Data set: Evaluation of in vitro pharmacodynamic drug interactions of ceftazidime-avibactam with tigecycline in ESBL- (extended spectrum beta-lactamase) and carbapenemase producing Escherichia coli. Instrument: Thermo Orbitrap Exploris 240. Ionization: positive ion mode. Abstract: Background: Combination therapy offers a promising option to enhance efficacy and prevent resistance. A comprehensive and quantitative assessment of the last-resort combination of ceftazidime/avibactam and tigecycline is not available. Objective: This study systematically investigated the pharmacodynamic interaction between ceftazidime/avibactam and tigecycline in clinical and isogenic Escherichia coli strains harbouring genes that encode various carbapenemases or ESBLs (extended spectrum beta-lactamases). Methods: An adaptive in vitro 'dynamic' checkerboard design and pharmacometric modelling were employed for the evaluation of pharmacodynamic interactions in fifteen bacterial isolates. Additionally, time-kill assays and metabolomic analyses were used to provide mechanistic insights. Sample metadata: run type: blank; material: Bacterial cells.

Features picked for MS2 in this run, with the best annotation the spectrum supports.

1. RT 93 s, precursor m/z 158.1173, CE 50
strong (>30%): 112.1116 [C7H14N+ (loss of CH2O2)] 71.0854 [C5H11+ (loss of C3H5NO2)] 57.0697 [C4H9+] 56.0495 [C3H6N+] 46.0651 [C2H8N+]
medium (5-30%): 89.0080 42.0340 [C2H4N+]
Call: Ion formula C8H16NO2+; adduct and structure open. Estimated probability 0.98.

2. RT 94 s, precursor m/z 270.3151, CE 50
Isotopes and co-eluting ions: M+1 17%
strong (>30%): 270.3153 [C18H40N+ (precursor)] 71.0854 [C5H11+] 57.0698 [C4H9+]
medium (5-30%): 85.1010 [C6H13+]
Call: Ion formula C18H40N+; adduct and structure open. Class: Organonitrogen compounds. Estimated probability 1.00.

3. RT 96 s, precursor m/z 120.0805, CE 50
strong (>30%): 120.0807 [C8H10N+ (precursor)] 103.0543 [C8H7+ (loss of NH3)] 74.0600 56.0494 [C3H6N+ (loss of C5H4)]
medium (5-30%): 93.0700 [C7H9+ (loss of HCN)]
weak (<5%): 91.0542 [C7H7+ (loss of CH3N)] 84.0441 77.0388 [C6H5+ (loss of C2H5N)] 71.9001 56.0783
Call: Ion formula C8H10N+; adduct and structure open. Possibly formed in the source. Estimated probability 1.00.

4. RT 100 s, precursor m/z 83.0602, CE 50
strong (>30%): 83.0605 [C4H7N2+ (precursor)] 42.0338 [C2H4N+ (loss of C2H3N)]
medium (5-30%): 72.9379 60.0847
Call: Ion formula C4H7N2+; adduct and structure open. Estimated probability 0.92.

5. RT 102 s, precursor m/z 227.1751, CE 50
strong (>30%): 227.1760 [C12H23N2O2+ (precursor)] 180.8700 127.1124 [C8H15O+] 68.0493 [C4H6N+]
Call: Ion formula C12H23N2O2+; adduct and structure open. Estimated probability 0.90.
